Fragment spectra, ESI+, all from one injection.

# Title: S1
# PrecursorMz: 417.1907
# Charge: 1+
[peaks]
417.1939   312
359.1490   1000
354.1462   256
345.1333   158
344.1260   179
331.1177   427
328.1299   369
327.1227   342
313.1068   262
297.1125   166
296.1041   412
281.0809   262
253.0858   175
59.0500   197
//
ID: Ion formula C23H29O7+; adduct and structure open. Confidence 0.99. CE 27.5.
Peak assignments: 417.1939 = C23H29O7+ (precursor); 359.1490 = C20H23O6+; 354.1462 = C21H22O5+•; 345.1333 = C19H21O6+; 344.1260 = C19H20O6+•; 331.1177 = C18H19O6+; 327.1227 = C19H19O5+; 313.1068 = C18H17O5+; 297.1125 = C18H17O4+; 296.1041 = C18H16O4+•; 253.0858 = C16H13O3+; 59.0500 = C3H7O+

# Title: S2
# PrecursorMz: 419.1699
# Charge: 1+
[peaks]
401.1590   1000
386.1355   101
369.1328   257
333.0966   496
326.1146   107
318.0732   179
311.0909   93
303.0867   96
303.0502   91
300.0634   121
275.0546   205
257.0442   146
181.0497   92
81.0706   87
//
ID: Ion C22H27O8+, likely [M+H]+ of C22H26O8; structure open. Confidence 0.92. CE 27.5.
Peak assignments: 401.1590 = C22H25O7+; 386.1355 = C21H22O7+•; 369.1328 = C21H21O6+; 333.0966 = C17H17O7+; 326.1146 = C19H18O5+•; 318.0732 = C16H14O7+•; 303.0867 = C16H15O6+; 303.0502 = C15H11O7+; 300.0634 = C16H12O6+•; 275.0546 = C14H11O6+; 257.0442 = C14H9O5+; 181.0497 = C9H9O4+; 81.0706 = C6H9+

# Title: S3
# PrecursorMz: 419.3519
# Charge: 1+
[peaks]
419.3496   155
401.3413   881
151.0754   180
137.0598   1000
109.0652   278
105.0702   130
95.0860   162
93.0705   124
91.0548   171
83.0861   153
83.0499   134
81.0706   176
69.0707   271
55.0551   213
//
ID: Ion formula C27H47O3+; adduct and structure open. Class: Prenol lipids. Confidence 1.00. CE 27.5.
Peak assignments: 419.3496 = C27H47O3+ (precursor); 401.3413 = C27H45O2+; 151.0754 = C9H11O2+; 137.0598 = C8H9O2+; 109.0652 = C7H9O+; 105.0702 = C8H9+; 95.0860 = C7H11+; 93.0705 = C7H9+; 91.0548 = C7H7+; 83.0861 = C6H11+; 83.0499 = C5H7O+; 81.0706 = C6H9+; 69.0707 = C5H9+; 55.0551 = C4H7+

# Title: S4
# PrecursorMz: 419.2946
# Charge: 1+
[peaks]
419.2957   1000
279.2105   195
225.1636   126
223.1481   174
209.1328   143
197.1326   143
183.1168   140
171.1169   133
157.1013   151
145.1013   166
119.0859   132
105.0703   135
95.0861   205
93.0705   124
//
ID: Ion formula probably C29H39O2+. Confidence 0.79. CE 27.5.
Peak assignments: 419.2957 = C29H39O2+ (precursor); 279.2105 = C21H27+; 225.1636 = C17H21+; 223.1481 = C17H19+; 209.1328 = C16H17+; 197.1326 = C15H17+; 183.1168 = C14H15+; 171.1169 = C13H15+; 157.1013 = C12H13+; 145.1013 = C11H13+; 119.0859 = C9H11+; 105.0703 = C8H9+; 95.0861 = C7H11+; 93.0705 = C7H9+

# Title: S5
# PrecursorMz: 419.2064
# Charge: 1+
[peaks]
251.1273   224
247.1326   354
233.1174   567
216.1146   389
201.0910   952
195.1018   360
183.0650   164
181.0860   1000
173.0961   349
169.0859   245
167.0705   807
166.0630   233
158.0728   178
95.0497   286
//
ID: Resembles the [M+H]+ spectrum of Fragransin B2 (COc1cc(C2OC(c3cc(OC)c(O)c(OC)c3)C(C)C2C)cc(OC)c1O, m/z 405.1908); the precursor differs by +CH2. Likely C23H30O7, observed as [M+H]+. The scaffold is a hypothesis. CE 27.5.
Peak assignments: 251.1273 = C14H19O4+; 247.1326 = C15H19O3+; 233.1174 = C14H17O3+; 216.1146 = C14H16O2+•; 201.0910 = C13H13O2+; 195.1018 = C11H15O3+; 183.0650 = C9H11O4+; 181.0860 = C10H13O3+; 173.0961 = C12H13O+; 169.0859 = C9H13O3+; 167.0705 = C9H11O3+; 166.0630 = C9H10O3+•; 158.0728 = C11H10O+•; 95.0497 = C6H7O+

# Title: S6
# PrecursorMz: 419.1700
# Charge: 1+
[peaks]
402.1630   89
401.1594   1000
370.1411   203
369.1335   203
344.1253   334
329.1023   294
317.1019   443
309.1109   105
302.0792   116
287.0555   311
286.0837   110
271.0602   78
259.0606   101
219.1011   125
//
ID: Ion C22H27O8+, likely [M+H]+ of C22H26O8; structure open. Confidence 0.96. CE 27.5.
Peak assignments: 401.1594 = C22H25O7+; 370.1411 = C21H22O6+•; 369.1335 = C21H21O6+; 344.1253 = C19H20O6+•; 329.1023 = C18H17O6+; 317.1019 = C17H17O6+; 302.0792 = C16H14O6+•; 287.0555 = C15H11O6+; 286.0837 = C16H14O5+•; 271.0602 = C15H11O5+; 259.0606 = C14H11O5+; 219.1011 = C13H15O3+

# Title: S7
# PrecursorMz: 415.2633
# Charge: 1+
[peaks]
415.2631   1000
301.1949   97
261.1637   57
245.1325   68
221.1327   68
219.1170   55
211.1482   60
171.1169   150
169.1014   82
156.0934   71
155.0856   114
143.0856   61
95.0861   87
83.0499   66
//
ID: Precursor ion composition C29H35O2+; no structure assigned. CE 27.5.
Peak assignments: 415.2631 = C29H35O2+ (precursor); 301.1949 = C23H25+; 261.1637 = C20H21+; 245.1325 = C19H17+; 221.1327 = C17H17+; 219.1170 = C17H15+; 211.1482 = C16H19+; 171.1169 = C13H15+; 169.1014 = C13H13+; 156.0934 = C12H12+•; 155.0856 = C12H11+; 143.0856 = C11H11+; 95.0861 = C7H11+; 83.0499 = C5H7O+

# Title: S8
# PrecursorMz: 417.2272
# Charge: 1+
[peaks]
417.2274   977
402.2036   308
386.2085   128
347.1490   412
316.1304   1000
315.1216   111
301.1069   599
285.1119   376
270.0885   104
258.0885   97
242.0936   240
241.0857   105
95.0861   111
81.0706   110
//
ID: Level 3: C24H32O6 | [M+H]+ | schisandrin A or isomer | COc1cc2c(c(OC)c1OC)-c1c(cc(OC)c(OC)c1OC)CC(C)C(C)C2. CE 27.5.
Peak assignments: 417.2274 = C24H33O6+ (precursor); 402.2036 = C23H30O6+•; 386.2085 = C23H30O5+•; 347.1490 = C19H23O6+; 316.1304 = C18H20O5+•; 301.1069 = C17H17O5+; 285.1119 = C17H17O4+; 270.0885 = C16H14O4+•; 242.0936 = C15H14O3+•; 241.0857 = C15H13O3+

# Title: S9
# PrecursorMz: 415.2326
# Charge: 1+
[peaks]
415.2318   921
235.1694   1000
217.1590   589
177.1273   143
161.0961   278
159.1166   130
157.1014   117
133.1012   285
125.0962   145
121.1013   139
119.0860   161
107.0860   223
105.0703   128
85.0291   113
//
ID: Level 3: related to the [M+H]+ ion of icariside B5, CC1=CC(=O)CC(C)(C)C1(O)CCC(C)OC1OC(CO)C(O)C(O)C1O, with +C2H2 (+26.0157 Da). So [M+H]+ of C21H34O8. Likely change: C2H2 more (two carbons and a double bond). The scaffold is a hypothesis. CE 27.5.
Peak assignments: 415.2318 = C21H35O8+ (precursor); 235.1694 = C15H23O2+; 217.1590 = C15H21O+; 177.1273 = C12H17O+; 161.0961 = C11H13O+; 159.1166 = C12H15+; 133.1012 = C10H13+; 125.0962 = C8H13O+; 121.1013 = C9H13+; 119.0860 = C9H11+; 107.0860 = C8H11+; 105.0703 = C8H9+; 85.0291 = C4H5O2+

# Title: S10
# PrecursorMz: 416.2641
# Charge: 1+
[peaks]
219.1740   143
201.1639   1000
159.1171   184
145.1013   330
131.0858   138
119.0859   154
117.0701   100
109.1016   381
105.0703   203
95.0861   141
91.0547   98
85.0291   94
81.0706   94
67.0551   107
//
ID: Ion C21H38NO7+, likely [M+NH4]+ of C21H34O7; structure open. Confidence 0.97. CE 27.5.
Peak assignments: 219.1740 = C15H23O+; 201.1639 = C15H21+; 159.1171 = C12H15+; 145.1013 = C11H13+; 131.0858 = C10H11+; 119.0859 = C9H11+; 117.0701 = C9H9+; 109.1016 = C8H13+; 105.0703 = C8H9+; 95.0861 = C7H11+; 91.0547 = C7H7+; 85.0291 = C4H5O2+; 81.0706 = C6H9+; 67.0551 = C5H7+

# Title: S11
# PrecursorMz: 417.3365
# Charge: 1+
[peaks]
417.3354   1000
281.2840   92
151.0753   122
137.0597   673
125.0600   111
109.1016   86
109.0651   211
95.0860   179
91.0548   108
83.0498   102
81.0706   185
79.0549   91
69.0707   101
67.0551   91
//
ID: Ion formula C27H45O3+; adduct and structure open. Confidence 1.00. CE 27.5.
Ranked candidates for C27H44O3 [M+H]+: Calcitriol, C=C1C(=CC=C2CCCC3(C)C2CCC3C(C)CCCC(C)(C)O)CC(O)CC1O: 0.16; none of these: 0.84
Peak assignments: 417.3354 = C27H45O3+ (precursor); 281.2840 = C19H37O+; 151.0753 = C9H11O2+; 137.0597 = C8H9O2+; 125.0600 = C7H9O2+; 109.1016 = C8H13+; 109.0651 = C7H9O+; 95.0860 = C7H11+; 91.0548 = C7H7+; 83.0498 = C5H7O+; 81.0706 = C6H9+; 79.0549 = C6H7+; 69.0707 = C5H9+; 67.0551 = C5H7+

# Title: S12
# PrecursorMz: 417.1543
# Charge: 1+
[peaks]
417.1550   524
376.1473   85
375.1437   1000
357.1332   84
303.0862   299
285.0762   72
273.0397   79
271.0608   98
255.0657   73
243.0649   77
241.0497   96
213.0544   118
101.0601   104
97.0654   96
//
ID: Ion formula probably C22H25O8+. Confidence 0.89. CE 27.5.
Peak assignments: 417.1550 = C22H25O8+ (precursor); 375.1437 = C20H23O7+; 357.1332 = C20H21O6+; 303.0862 = C16H15O6+; 285.0762 = C16H13O5+; 273.0397 = C14H9O6+; 271.0608 = C15H11O5+; 255.0657 = C15H11O4+; 243.0649 = C14H11O4+; 241.0497 = C14H9O4+; 213.0544 = C13H9O3+; 101.0601 = C5H9O2+; 97.0654 = C6H9O+

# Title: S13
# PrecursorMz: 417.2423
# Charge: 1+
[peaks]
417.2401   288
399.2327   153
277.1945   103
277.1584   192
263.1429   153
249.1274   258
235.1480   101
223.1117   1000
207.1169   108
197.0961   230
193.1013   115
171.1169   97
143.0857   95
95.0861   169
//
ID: Ion formula probably C28H33O3+. Confidence 0.80. CE 27.5.
Peak assignments: 417.2401 = C28H33O3+ (precursor); 399.2327 = C28H31O2+; 277.1584 = C20H21O+; 263.1429 = C19H19O+; 249.1274 = C18H17O+; 235.1480 = C18H19+; 223.1117 = C16H15O+; 207.1169 = C16H15+; 197.0961 = C14H13O+; 193.1013 = C15H13+; 171.1169 = C13H15+; 143.0857 = C11H11+; 95.0861 = C7H11+

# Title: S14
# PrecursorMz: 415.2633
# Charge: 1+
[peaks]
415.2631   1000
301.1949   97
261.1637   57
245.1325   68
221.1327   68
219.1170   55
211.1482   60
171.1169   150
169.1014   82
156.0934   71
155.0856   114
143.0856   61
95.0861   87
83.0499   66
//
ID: Level 4: C29H35O2+. CE 27.5.
Peak assignments: 415.2631 = C29H35O2+ (precursor); 301.1949 = C23H25+; 261.1637 = C20H21+; 245.1325 = C19H17+; 221.1327 = C17H17+; 219.1170 = C17H15+; 211.1482 = C16H19+; 171.1169 = C13H15+; 169.1014 = C13H13+; 156.0934 = C12H12+•; 155.0856 = C12H11+; 143.0856 = C11H11+; 95.0861 = C7H11+; 83.0499 = C5H7O+

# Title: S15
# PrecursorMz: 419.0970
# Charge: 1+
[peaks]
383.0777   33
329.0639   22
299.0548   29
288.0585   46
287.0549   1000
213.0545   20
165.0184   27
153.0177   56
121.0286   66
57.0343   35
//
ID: C20H18O10, seen as [M+H]+. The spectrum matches Kaempferol-3-O-arabinoside, O=c1c(OC2OCC(O)C(O)C2O)c(-c2ccc(O)cc2)oc2cc(O)cc(O)c12 (MSI level 2). Could also be Juglanin (O=c1c(OC2OC(CO)C(O)C2O)c(-c2ccc(O)cc2)oc2cc(O)cc(O)c12). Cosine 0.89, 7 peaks. CE 27.5.
Peak assignments: 287.0549 = C15H11O6+; 213.0545 = C13H9O3+; 165.0184 = C8H5O4+; 153.0177 = C7H5O4+; 121.0286 = C7H5O2+

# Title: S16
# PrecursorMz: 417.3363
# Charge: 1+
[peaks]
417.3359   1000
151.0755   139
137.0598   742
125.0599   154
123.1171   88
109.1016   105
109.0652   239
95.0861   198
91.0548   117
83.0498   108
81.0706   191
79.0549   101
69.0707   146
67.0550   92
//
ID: Ion formula C27H45O3+; adduct and structure open. Confidence 0.99. CE 27.5.
Peak assignments: 417.3359 = C27H45O3+ (precursor); 151.0755 = C9H11O2+; 137.0598 = C8H9O2+; 125.0599 = C7H9O2+; 123.1171 = C9H15+; 109.1016 = C8H13+; 109.0652 = C7H9O+; 95.0861 = C7H11+; 91.0548 = C7H7+; 83.0498 = C5H7O+; 81.0706 = C6H9+; 79.0549 = C6H7+; 69.0707 = C5H9+; 67.0550 = C5H7+

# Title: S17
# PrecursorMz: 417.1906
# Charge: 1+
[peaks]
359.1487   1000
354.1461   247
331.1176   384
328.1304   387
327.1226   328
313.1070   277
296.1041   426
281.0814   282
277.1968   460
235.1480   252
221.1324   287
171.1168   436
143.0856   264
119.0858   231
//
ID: Ion formula C23H29O7+; adduct and structure open. Confidence 0.97. CE 27.5.
Ranked candidates for C23H30O8 [M+H-H2O]+: COc1cc2c(c(OC)c1OC)-c1c(cc(O)c(OC)c1OC)CC(C)C(C)(O)C2O: 0.29; none of these: 0.71
Peak assignments: 359.1487 = C20H23O6+; 354.1461 = C21H22O5+•; 331.1176 = C18H19O6+; 328.1304 = C19H20O5+•; 327.1226 = C19H19O5+; 313.1070 = C18H17O5+; 296.1041 = C18H16O4+•; 235.1480 = C18H19+; 221.1324 = C17H17+; 171.1168 = C13H15+; 143.0856 = C11H11+; 119.0858 = C9H11+

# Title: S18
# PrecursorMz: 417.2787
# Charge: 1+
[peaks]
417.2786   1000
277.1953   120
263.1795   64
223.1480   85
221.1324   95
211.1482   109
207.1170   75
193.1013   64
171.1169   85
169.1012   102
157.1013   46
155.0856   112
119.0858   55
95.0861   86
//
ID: Ion formula probably C29H37O2+. Confidence 0.56. CE 27.5.
Peak assignments: 417.2786 = C29H37O2+ (precursor); 277.1953 = C21H25+; 263.1795 = C20H23+; 223.1480 = C17H19+; 221.1324 = C17H17+; 211.1482 = C16H19+; 207.1170 = C16H15+; 193.1013 = C15H13+; 171.1169 = C13H15+; 169.1012 = C13H13+; 157.1013 = C12H13+; 155.0856 = C12H11+; 119.0858 = C9H11+; 95.0861 = C7H11+

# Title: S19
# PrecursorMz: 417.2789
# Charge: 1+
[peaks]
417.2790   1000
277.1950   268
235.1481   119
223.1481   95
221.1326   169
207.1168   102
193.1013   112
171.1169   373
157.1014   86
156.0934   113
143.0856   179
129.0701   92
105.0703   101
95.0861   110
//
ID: Ion formula probably C29H37O2+. Confidence 0.56. CE 27.5.
Peak assignments: 417.2790 = C29H37O2+ (precursor); 277.1950 = C21H25+; 235.1481 = C18H19+; 223.1481 = C17H19+; 221.1326 = C17H17+; 207.1168 = C16H15+; 193.1013 = C15H13+; 171.1169 = C13H15+; 157.1014 = C12H13+; 156.0934 = C12H12+•; 143.0856 = C11H11+; 129.0701 = C10H9+; 105.0703 = C8H9+; 95.0861 = C7H11+

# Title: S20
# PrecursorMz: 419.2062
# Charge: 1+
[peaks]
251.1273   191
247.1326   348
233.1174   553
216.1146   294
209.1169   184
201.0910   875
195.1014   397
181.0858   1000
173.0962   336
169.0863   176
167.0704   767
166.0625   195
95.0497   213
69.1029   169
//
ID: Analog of Fragransin B2 (COc1cc(C2OC(c3cc(OC)c(O)c(OC)c3)C(C)C2C)cc(OC)c1O); mass difference +14.0157, +CH2. That gives C23H30O7 ([M+H]+). The scaffold is a hypothesis. CE 27.5.
Peak assignments: 251.1273 = C14H19O4+; 247.1326 = C15H19O3+; 233.1174 = C14H17O3+; 216.1146 = C14H16O2+•; 209.1169 = C12H17O3+; 201.0910 = C13H13O2+; 195.1014 = C11H15O3+; 181.0858 = C10H13O3+; 173.0962 = C12H13O+; 169.0863 = C9H13O3+; 167.0704 = C9H11O3+; 166.0625 = C9H10O3+•; 95.0497 = C6H7O+

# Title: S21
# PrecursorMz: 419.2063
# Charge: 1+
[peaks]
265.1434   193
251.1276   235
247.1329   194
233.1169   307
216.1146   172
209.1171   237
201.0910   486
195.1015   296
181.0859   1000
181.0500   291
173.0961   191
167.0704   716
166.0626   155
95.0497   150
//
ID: Ion C23H31O7+, likely [M+H]+ of C23H30O7; structure open. Class: Furanoid lignans. Confidence 0.99. CE 27.5.
Ranked candidates for C23H30O7 [M+H]+: COc1cc(C2OC(c3cc(OC)c(OC)c(OC)c3)C(C)C2C)cc(OC)c1O: 0.43; COc1cc(C2OC(c3cc(OC)c(OC)c(OC)c3)C(C)C2C)cc(O)c1OC: 0.13; none of these: 0.44
Peak assignments: 265.1434 = C15H21O4+; 251.1276 = C14H19O4+; 247.1329 = C15H19O3+; 233.1169 = C14H17O3+; 216.1146 = C14H16O2+•; 209.1171 = C12H17O3+; 201.0910 = C13H13O2+; 195.1015 = C11H15O3+; 181.0859 = C10H13O3+; 181.0500 = C9H9O4+; 173.0961 = C12H13O+; 167.0704 = C9H11O3+; 166.0626 = C9H10O3+•; 95.0497 = C6H7O+

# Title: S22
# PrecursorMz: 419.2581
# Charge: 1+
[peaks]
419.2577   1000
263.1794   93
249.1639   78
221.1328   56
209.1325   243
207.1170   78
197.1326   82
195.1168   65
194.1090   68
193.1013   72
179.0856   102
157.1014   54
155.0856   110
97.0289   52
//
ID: Ion formula probably C28H35O3+. Confidence 0.65. CE 27.5.
Peak assignments: 419.2577 = C28H35O3+ (precursor); 263.1794 = C20H23+; 249.1639 = C19H21+; 221.1328 = C17H17+; 209.1325 = C16H17+; 207.1170 = C16H15+; 197.1326 = C15H17+; 195.1168 = C15H15+; 194.1090 = C15H14+•; 193.1013 = C15H13+; 179.0856 = C14H11+; 157.1014 = C12H13+; 155.0856 = C12H11+; 97.0289 = C5H5O2+

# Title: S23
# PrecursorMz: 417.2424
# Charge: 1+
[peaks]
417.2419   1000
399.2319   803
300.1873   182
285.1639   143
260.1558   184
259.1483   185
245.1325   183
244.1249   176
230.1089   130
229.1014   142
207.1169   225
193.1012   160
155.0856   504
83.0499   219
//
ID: Ion formula probably C28H33O3+. Confidence 0.77. CE 27.5.
Peak assignments: 417.2419 = C28H33O3+ (precursor); 399.2319 = C28H31O2+; 300.1873 = C23H24+•; 285.1639 = C22H21+; 260.1558 = C20H20+•; 259.1483 = C20H19+; 245.1325 = C19H17+; 244.1249 = C19H16+•; 230.1089 = C18H14+•; 229.1014 = C18H13+; 207.1169 = C16H15+; 193.1012 = C15H13+; 155.0856 = C12H11+; 83.0499 = C5H7O+

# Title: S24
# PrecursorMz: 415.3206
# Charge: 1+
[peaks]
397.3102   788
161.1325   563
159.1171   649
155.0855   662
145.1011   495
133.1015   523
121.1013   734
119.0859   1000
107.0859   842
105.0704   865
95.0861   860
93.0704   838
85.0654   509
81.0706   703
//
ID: Ion formula C27H43O3+; adduct and structure open. Confidence 0.99. CE 27.5.
Peak assignments: 397.3102 = C27H41O2+; 161.1325 = C12H17+; 159.1171 = C12H15+; 155.0855 = C12H11+; 145.1011 = C11H13+; 133.1015 = C10H13+; 121.1013 = C9H13+; 119.0859 = C9H11+; 107.0859 = C8H11+; 105.0704 = C8H9+; 95.0861 = C7H11+; 93.0704 = C7H9+; 85.0654 = C5H9O+; 81.0706 = C6H9+

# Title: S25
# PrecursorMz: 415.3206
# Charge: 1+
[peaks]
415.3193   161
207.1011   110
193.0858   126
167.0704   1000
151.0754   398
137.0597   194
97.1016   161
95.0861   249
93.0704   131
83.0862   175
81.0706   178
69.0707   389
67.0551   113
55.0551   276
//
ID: Ion formula C27H43O3+; adduct and structure open. Confidence 0.97. CE 27.5.
Peak assignments: 415.3193 = C27H43O3+ (precursor); 207.1011 = C12H15O3+; 193.0858 = C11H13O3+; 167.0704 = C9H11O3+; 151.0754 = C9H11O2+; 137.0597 = C8H9O2+; 97.1016 = C7H13+; 95.0861 = C7H11+; 93.0704 = C7H9+; 83.0862 = C6H11+; 81.0706 = C6H9+; 69.0707 = C5H9+; 67.0551 = C5H7+; 55.0551 = C4H7+

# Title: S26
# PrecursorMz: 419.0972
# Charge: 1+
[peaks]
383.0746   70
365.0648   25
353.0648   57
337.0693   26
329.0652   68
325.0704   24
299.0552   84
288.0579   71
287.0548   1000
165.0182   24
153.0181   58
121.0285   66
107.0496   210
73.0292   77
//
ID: Ion formula C20H19O10+; adduct and structure open. Class: Flavonoids. Confidence 1.00. CE 27.5.
Peak assignments: 329.0652 = C17H13O7+; 299.0552 = C16H11O6+; 287.0548 = C15H11O6+; 153.0181 = C7H5O4+; 121.0285 = C7H5O2+; 107.0496 = C7H7O+; 73.0292 = C3H5O2+

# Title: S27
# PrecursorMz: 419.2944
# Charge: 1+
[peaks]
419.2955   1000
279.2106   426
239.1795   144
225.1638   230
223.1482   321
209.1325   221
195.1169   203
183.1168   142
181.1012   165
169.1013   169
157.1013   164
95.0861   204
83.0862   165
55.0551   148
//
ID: Ion formula probably C29H39O2+. Confidence 0.79. CE 27.5.
Peak assignments: 419.2955 = C29H39O2+ (precursor); 279.2106 = C21H27+; 239.1795 = C18H23+; 225.1638 = C17H21+; 223.1482 = C17H19+; 209.1325 = C16H17+; 195.1169 = C15H15+; 183.1168 = C14H15+; 181.1012 = C14H13+; 169.1013 = C13H13+; 157.1013 = C12H13+; 95.0861 = C7H11+; 83.0862 = C6H11+; 55.0551 = C4H7+

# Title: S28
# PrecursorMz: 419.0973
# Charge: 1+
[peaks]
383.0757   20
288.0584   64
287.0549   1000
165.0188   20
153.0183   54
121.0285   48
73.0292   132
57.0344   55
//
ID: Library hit: Kaempferol-3-O-arabinoside; C20H18O10; [M+H]+; O=c1c(OC2OCC(O)C(O)C2O)c(-c2ccc(O)cc2)oc2cc(O)cc(O)c12. Regioisomers cannot be ruled out by MS2. CE 27.5.
Peak assignments: 287.0549 = C15H11O6+; 165.0188 = C8H5O4+; 153.0183 = C7H5O4+; 121.0285 = C7H5O2+; 73.0292 = C3H5O2+

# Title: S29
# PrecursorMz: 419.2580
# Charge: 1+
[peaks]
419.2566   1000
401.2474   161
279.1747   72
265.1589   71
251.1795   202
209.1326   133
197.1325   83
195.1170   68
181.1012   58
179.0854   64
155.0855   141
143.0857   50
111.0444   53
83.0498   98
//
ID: Ion formula probably C28H35O3+. Confidence 0.84. CE 27.5.
Peak assignments: 419.2566 = C28H35O3+ (precursor); 401.2474 = C28H33O2+; 279.1747 = C20H23O+; 265.1589 = C19H21O+; 251.1795 = C19H23+; 209.1326 = C16H17+; 197.1325 = C15H17+; 195.1170 = C15H15+; 181.1012 = C14H13+; 179.0854 = C14H11+; 155.0855 = C12H11+; 143.0857 = C11H11+; 111.0444 = C6H7O2+; 83.0498 = C5H7O+

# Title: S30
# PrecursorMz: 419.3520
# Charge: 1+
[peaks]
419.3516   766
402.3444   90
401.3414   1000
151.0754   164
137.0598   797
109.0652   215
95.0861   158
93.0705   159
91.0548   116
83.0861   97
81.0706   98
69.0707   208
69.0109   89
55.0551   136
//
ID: Ion formula C27H47O3+; adduct and structure open. Class: Prenol lipids. Confidence 1.00. CE 27.5.
Peak assignments: 419.3516 = C27H47O3+ (precursor); 401.3414 = C27H45O2+; 151.0754 = C9H11O2+; 137.0598 = C8H9O2+; 109.0652 = C7H9O+; 95.0861 = C7H11+; 93.0705 = C7H9+; 91.0548 = C7H7+; 83.0861 = C6H11+; 81.0706 = C6H9+; 69.0707 = C5H9+; 55.0551 = C4H7+

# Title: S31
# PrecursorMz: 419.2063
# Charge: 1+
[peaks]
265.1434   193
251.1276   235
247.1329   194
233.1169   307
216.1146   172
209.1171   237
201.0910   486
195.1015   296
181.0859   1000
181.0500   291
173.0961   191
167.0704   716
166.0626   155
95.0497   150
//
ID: Ion C23H31O7+, likely [M+H]+ of C23H30O7; structure open. Class: Furanoid lignans. Confidence 0.99. CE 27.5.
Ranked candidates for C23H30O7 [M+H]+: COc1cc(C2OC(c3cc(OC)c(OC)c(OC)c3)C(C)C2C)cc(OC)c1O: 0.43; COc1cc(C2OC(c3cc(OC)c(OC)c(OC)c3)C(C)C2C)cc(O)c1OC: 0.13; none of these: 0.44
Peak assignments: 265.1434 = C15H21O4+; 251.1276 = C14H19O4+; 247.1329 = C15H19O3+; 233.1169 = C14H17O3+; 216.1146 = C14H16O2+•; 209.1171 = C12H17O3+; 201.0910 = C13H13O2+; 195.1015 = C11H15O3+; 181.0859 = C10H13O3+; 181.0500 = C9H9O4+; 173.0961 = C12H13O+; 167.0704 = C9H11O3+; 166.0626 = C9H10O3+•; 95.0497 = C6H7O+

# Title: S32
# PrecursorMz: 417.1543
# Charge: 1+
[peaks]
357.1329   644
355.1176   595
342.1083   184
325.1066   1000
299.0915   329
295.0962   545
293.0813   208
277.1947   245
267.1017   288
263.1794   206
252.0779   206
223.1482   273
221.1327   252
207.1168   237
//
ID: Ion C22H25O8+, likely [M+H]+ of C22H24O8; structure open. Confidence 0.83. CE 27.5.
Peak assignments: 357.1329 = C20H21O6+; 355.1176 = C20H19O6+; 325.1066 = C19H17O5+; 299.0915 = C17H15O5+; 295.0962 = C18H15O4+; 267.1017 = C17H15O3+; 252.0779 = C16H12O3+•; 223.1482 = C17H19+; 221.1327 = C17H17+; 207.1168 = C16H15+

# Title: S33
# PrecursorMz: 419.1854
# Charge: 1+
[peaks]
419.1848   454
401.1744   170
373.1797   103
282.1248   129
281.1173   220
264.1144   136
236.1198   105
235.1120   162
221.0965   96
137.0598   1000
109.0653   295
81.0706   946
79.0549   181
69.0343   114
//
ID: Ion formula C26H27O5+; adduct and structure open. Confidence 0.96. CE 27.5.
Peak assignments: 419.1848 = C26H27O5+ (precursor); 401.1744 = C26H25O4+; 373.1797 = C25H25O3+; 282.1248 = C18H18O3+•; 281.1173 = C18H17O3+; 264.1144 = C18H16O2+•; 236.1198 = C17H16O+•; 235.1120 = C17H15O+; 221.0965 = C16H13O+; 137.0598 = C8H9O2+; 109.0653 = C7H9O+; 81.0706 = C6H9+; 79.0549 = C6H7+; 69.0343 = C4H5O+

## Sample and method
Organism listed for the study: Schisandra chinensis
MS platform: Q Exactive
Dataset: Reference metabolome of Schisandra chinensis, several tissues, redundant spectra removed
